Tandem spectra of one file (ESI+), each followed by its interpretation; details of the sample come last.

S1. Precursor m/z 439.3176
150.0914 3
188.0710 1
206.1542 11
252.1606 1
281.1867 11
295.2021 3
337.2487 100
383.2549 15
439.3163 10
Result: Level 4: C24H42N2O5 | [M+H]+. Eluted at 512 s.
Peak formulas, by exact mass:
206.1542 = C13H20NO+
281.1867 = C15H25N2O3+
337.2487 = C19H33N2O3+
383.2549 = C20H35N2O5+ (loss of C4H8)
439.3163 = C24H43N2O5+ precursor

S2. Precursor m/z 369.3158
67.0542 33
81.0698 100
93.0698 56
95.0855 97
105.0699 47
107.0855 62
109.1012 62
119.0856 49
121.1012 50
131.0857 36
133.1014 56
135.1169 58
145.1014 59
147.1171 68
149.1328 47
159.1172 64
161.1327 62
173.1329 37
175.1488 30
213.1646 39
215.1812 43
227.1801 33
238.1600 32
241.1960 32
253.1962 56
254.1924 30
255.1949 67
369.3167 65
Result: Ion formula C26H41O+; adduct and structure open. Estimated probability 0.99. Eluted at 518 s.
Peak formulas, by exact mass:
67.0542 = C5H7+
81.0698 = C6H9+
93.0698 = C7H9+
95.0855 = C7H11+
105.0699 = C8H9+
107.0855 = C8H11+
109.1012 = C8H13+
119.0856 = C9H11+
121.1012 = C9H13+
131.0857 = C10H11+
133.1014 = C10H13+
135.1169 = C10H15+
145.1014 = C11H13+
147.1171 = C11H15+
149.1328 = C11H17+
159.1172 = C12H15+
161.1327 = C12H17+
173.1329 = C13H17+
175.1488 = C13H19+
213.1646 = C16H21+
227.1801 = C17H23+
241.1960 = C18H25+
253.1962 = C19H25+
369.3167 = C26H41O+ precursor

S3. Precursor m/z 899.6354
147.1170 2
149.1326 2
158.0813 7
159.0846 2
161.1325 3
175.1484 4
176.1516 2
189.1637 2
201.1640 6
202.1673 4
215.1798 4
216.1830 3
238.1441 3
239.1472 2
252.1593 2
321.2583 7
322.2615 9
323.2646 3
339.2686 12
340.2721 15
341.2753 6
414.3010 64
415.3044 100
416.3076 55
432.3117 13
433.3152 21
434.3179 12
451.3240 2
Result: Ion formula C52H87N2O10+; adduct and structure open. Class: Steroids and steroid derivatives. Estimated probability 1.00. Eluted at 516 s.
Peak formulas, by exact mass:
158.0813 = C7H12NO3+
175.1484 = C13H19+
201.1640 = C15H21+
215.1798 = C16H23+
321.2583 = C24H33+
339.2686 = C24H35O+
414.3010 = C26H40NO3+
415.3044 = C23H43O6+
416.3076 = C30H40O+•
432.3117 = C26H42NO4+
433.3152 = C23H45O7+
434.3179 = C30H42O2+•
Possible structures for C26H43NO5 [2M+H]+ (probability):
Glycoursodeoxycholic acid, CC(CCC(=O)NCC(=O)O)C1CCC2C3C(O)CC4CC(O)CCC4(C)C3CCC12C 30%
Glycohyodeoxycholic acid, CC(CCC(=O)NCC(=O)O)C1CCC2C3CC(O)C4CC(O)CCC4(C)C3CCC12C 7%
something else 63%

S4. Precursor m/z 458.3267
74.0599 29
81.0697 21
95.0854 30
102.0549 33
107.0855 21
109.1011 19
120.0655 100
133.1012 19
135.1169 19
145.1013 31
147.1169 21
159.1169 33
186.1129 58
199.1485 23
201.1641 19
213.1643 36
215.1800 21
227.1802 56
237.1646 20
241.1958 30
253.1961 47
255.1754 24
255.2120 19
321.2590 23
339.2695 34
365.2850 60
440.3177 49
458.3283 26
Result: Ion formula C28H44NO4+; adduct and structure open. Class: Steroids and steroid derivatives. Estimated probability 1.00. Eluted at 519 s.
Peak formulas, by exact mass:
74.0599 = C3H8NO+
81.0697 = C6H9+
95.0854 = C7H11+
102.0549 = C4H8NO2+
107.0855 = C8H11+
109.1011 = C8H13+
120.0655 = C4H10NO3+
133.1012 = C10H13+
135.1169 = C10H15+
145.1013 = C11H13+
147.1169 = C11H15+
159.1169 = C12H15+
186.1129 = C9H16NO3+
199.1485 = C15H19+
201.1641 = C15H21+
213.1643 = C16H21+
215.1800 = C16H23+
227.1802 = C17H23+
237.1646 = C18H21+
241.1958 = C18H25+
253.1961 = C19H25+
255.1754 = C18H23O+
321.2590 = C24H33+
339.2695 = C24H35O+
365.2850 = C26H37O+ (loss of C2H7NO3)
440.3177 = C28H42NO3+ (loss of H2O)
458.3283 = C28H44NO4+ precursor

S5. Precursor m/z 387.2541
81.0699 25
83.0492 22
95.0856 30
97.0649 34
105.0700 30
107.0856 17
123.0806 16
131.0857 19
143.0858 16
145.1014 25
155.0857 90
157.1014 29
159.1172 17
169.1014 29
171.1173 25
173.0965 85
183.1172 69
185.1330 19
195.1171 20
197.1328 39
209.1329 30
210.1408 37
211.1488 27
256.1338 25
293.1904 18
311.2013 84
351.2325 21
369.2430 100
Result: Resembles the [M+H-H2O]+ spectrum of Corticosterone (CC12CCC(=O)C=C1CCC1C2C(O)CC2(C)C(C(=O)CO)CCC12, m/z 329.2111); the precursor differs by +C3H6O. (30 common, 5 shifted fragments) Ion formula C24H35O4+. Treat the relationship as a lead only. Eluted at 513 s.
Peak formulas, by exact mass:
81.0699 = C6H9+
83.0492 = C5H7O+
95.0856 = C7H11+
97.0649 = C6H9O+
105.0700 = C8H9+
107.0856 = C8H11+
123.0806 = C8H11O+
131.0857 = C10H11+
143.0858 = C11H11+
145.1014 = C11H13+
155.0857 = C12H11+
157.1014 = C12H13+
159.1172 = C12H15+
169.1014 = C13H13+
171.1173 = C13H15+
173.0965 = C12H13O+
183.1172 = C14H15+
197.1328 = C15H17+
209.1329 = C16H17+
211.1488 = C16H19+
293.1904 = C21H25O+ (loss of C3H10O3)
311.2013 = C21H27O2+ (loss of C3H8O2)
351.2325 = C24H31O2+ (loss of 2 H2O)
369.2430 = C24H33O3+ (loss of H2O)

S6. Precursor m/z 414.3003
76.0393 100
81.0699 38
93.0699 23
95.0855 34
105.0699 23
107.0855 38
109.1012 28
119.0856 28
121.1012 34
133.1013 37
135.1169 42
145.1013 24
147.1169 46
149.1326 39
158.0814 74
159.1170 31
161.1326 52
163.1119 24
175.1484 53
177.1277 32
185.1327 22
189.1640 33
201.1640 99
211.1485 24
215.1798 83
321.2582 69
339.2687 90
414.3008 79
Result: Ion formula C26H40NO3+; adduct and structure open. Class: Steroids and steroid derivatives. Possibly formed in the source. Estimated probability 1.00. Possibly an in-source product of S3. Eluted at 516 s.
Peak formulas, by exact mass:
76.0393 = C2H6NO2+
81.0699 = C6H9+
93.0699 = C7H9+
95.0855 = C7H11+
105.0699 = C8H9+
107.0855 = C8H11+
109.1012 = C8H13+
119.0856 = C9H11+
121.1012 = C9H13+
133.1013 = C10H13+
135.1169 = C10H15+
145.1013 = C11H13+
147.1169 = C11H15+
149.1326 = C11H17+
158.0814 = C7H12NO3+
159.1170 = C12H15+
161.1326 = C12H17+
163.1119 = C11H15O+
175.1484 = C13H19+
177.1277 = C12H17O+
185.1327 = C14H17+
189.1640 = C14H21+
201.1640 = C15H21+
211.1485 = C16H19+
215.1798 = C16H23+
321.2582 = C24H33+ (loss of C2H7NO3)
339.2687 = C24H35O+ (loss of C2H5NO2)
414.3008 = C26H40NO3+ precursor

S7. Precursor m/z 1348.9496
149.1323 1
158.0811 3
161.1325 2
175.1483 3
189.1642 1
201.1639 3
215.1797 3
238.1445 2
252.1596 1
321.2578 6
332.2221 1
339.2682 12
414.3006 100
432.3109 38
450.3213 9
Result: Unknown. Eluted at 516 s.

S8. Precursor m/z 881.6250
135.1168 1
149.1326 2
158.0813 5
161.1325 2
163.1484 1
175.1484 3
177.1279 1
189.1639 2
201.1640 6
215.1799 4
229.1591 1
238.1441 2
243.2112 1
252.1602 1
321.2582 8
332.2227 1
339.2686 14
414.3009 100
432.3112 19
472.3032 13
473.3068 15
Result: Ion formula C52H85N2O9+; adduct and structure open. This ion alone may not settle the call. Estimated probability 0.96. Eluted at 516 s.
Peak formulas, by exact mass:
158.0813 = C7H12NO3+
201.1640 = C15H21+
321.2582 = C24H33+
339.2686 = C24H35O+
414.3009 = C26H40NO3+
432.3112 = C26H42NO4+
472.3032 = C25H44O8+•
473.3068 = C32H41O3+

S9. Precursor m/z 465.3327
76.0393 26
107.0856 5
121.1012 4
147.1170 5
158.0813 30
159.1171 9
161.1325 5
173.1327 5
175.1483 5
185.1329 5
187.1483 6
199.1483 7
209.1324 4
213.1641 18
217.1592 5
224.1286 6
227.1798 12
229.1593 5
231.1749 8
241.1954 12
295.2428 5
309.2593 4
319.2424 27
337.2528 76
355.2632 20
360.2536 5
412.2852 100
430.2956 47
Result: Ion formula C26H45N2O5+; adduct and structure open. Class: Steroids and steroid derivatives. Estimated probability 0.99. Eluted at 519 s.
Peak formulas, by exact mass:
76.0393 = C2H6NO2+
107.0856 = C8H11+
121.1012 = C9H13+
147.1170 = C11H15+
158.0813 = C7H12NO3+
159.1171 = C12H15+
161.1325 = C12H17+
173.1327 = C13H17+
175.1483 = C13H19+
185.1329 = C14H17+
187.1483 = C14H19+
199.1483 = C15H19+
209.1324 = C16H17+
213.1641 = C16H21+
217.1592 = C15H21O+
224.1286 = C12H18NO3+
227.1798 = C17H23+
229.1593 = C16H21O+
231.1749 = C16H23O+
241.1954 = C18H25+
319.2424 = C24H31+
337.2528 = C24H33O+
355.2632 = C24H35O2+
360.2536 = C22H34NO3+
412.2852 = C26H38NO3+ (loss of 2 H2O + NH3)
430.2956 = C26H40NO4+ (loss of H2O + NH3)
Possible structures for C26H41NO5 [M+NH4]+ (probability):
CC(CCC(=O)NCC(=O)O)C1CCC2C3C(O)C=C4CC(O)CCC4(C)C3CCC12C 37%
something else 63%

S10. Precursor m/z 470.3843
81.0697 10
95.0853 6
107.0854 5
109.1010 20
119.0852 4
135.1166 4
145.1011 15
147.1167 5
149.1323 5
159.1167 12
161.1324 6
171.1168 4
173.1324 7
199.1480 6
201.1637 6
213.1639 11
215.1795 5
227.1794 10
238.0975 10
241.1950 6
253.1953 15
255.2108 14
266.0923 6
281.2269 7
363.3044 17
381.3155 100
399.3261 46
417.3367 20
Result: Ion C27H52NO5+, likely [M+NH4]+ of C27H48O5; structure open. Class: Steroids and steroid derivatives. Estimated probability 0.98. Eluted at 521 s.
Peak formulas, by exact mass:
81.0697 = C6H9+
95.0853 = C7H11+
107.0854 = C8H11+
109.1010 = C8H13+
119.0852 = C9H11+
135.1166 = C10H15+
145.1011 = C11H13+
147.1167 = C11H15+
149.1323 = C11H17+
159.1167 = C12H15+
161.1324 = C12H17+
171.1168 = C13H15+
173.1324 = C13H17+
199.1480 = C15H19+
201.1637 = C15H21+
213.1639 = C16H21+
215.1795 = C16H23+
227.1794 = C17H23+
241.1950 = C18H25+
253.1953 = C19H25+
255.2108 = C19H27+
381.3155 = C27H41O+ (loss of H11NO4)
399.3261 = C27H43O2+ (loss of H9NO3)
417.3367 = C27H45O3+ (loss of 2 H2O + NH3)
Possible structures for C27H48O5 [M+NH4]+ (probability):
5beta-Bufol, CC(CCCC(C)(O)CO)C1CCC2C3C(O)CC4CC(O)CCC4(C)C3CC(O)C12C 14%
5b-Cholestane-3a,7a,12a,24,25-pentol, CC(CCC(O)C(C)(C)O)C1CCC2C3C(O)CC4CC(O)CCC4(C)C3CC(O)C12C 8%
5b-Cholestane-3a,7a,12a,23R,25-pentol, CC(CC(O)CC(C)(C)O)C1CCC2C3C(O)CC4CC(O)CCC4(C)C3CC(O)C12C 5%
5beta-cholestane-3alpha,7alpha,12alpha,24,26-pentol, CC(CO)C(O)CCC(C)C1CCC2C3C(O)CC4CC(O)CCC4(C)C3CC(O)C12C 4%
something else 69%

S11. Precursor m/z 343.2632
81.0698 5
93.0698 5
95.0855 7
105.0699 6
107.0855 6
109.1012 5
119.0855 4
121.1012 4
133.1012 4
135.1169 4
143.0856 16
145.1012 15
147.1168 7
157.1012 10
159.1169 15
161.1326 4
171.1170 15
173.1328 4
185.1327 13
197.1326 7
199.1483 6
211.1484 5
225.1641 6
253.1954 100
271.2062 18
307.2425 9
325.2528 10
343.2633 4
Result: Ion formula C23H35O2+; adduct and structure open. Class: Steroids and steroid derivatives. Estimated probability 1.00. Eluted at 521 s.
Peak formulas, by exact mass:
81.0698 = C6H9+
93.0698 = C7H9+
95.0855 = C7H11+
105.0699 = C8H9+
107.0855 = C8H11+
109.1012 = C8H13+
119.0855 = C9H11+
121.1012 = C9H13+
133.1012 = C10H13+
135.1169 = C10H15+
143.0856 = C11H11+
145.1012 = C11H13+
147.1168 = C11H15+
157.1012 = C12H13+
159.1169 = C12H15+
161.1326 = C12H17+
171.1170 = C13H15+
173.1328 = C13H17+
185.1327 = C14H17+
197.1326 = C15H17+
199.1483 = C15H19+
211.1484 = C16H19+
225.1641 = C17H21+
253.1954 = C19H25+ (loss of C4H10O2)
271.2062 = C19H27O+ (loss of C4H8O)
307.2425 = C23H31+ (loss of 2 H2O)
325.2528 = C23H33O+ (loss of H2O)
343.2633 = C23H35O2+ precursor

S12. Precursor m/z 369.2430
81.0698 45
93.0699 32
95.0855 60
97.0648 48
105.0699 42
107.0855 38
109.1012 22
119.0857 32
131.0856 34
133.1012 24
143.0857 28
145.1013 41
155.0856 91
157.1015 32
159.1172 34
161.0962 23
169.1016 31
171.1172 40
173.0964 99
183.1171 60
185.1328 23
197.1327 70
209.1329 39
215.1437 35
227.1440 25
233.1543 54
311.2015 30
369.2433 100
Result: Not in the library, but it fragments like dydrogesterone (CC(=O)C1CCC2C3C=CC4=CC(=O)CCC4(C)C3CCC12C) offset by +56.0262 = +C3H4O. 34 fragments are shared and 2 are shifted. Likely C24H32O3, observed as [M+H]+. The formula is firmer than the structure. Eluted at 512 s.
Peak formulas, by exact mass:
81.0698 = C6H9+
93.0699 = C7H9+
95.0855 = C7H11+
97.0648 = C6H9O+
105.0699 = C8H9+
107.0855 = C8H11+
109.1012 = C8H13+
119.0857 = C9H11+
131.0856 = C10H11+
133.1012 = C10H13+
143.0857 = C11H11+
145.1013 = C11H13+
155.0856 = C12H11+
157.1015 = C12H13+
159.1172 = C12H15+
161.0962 = C11H13O+
169.1016 = C13H13+
171.1172 = C13H15+
173.0964 = C12H13O+
183.1171 = C14H15+
185.1328 = C14H17+
197.1327 = C15H17+
209.1329 = C16H17+
215.1437 = C15H19O+
227.1440 = C16H19O+
369.2433 = C24H33O3+ precursor

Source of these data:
Organism: Burkholderia
Mass spectrometer: Orbitrap ID-X
Method: Orbitrap ID-X LC-MS/MS
Extract: butanol
Medium: 2S4G
Title: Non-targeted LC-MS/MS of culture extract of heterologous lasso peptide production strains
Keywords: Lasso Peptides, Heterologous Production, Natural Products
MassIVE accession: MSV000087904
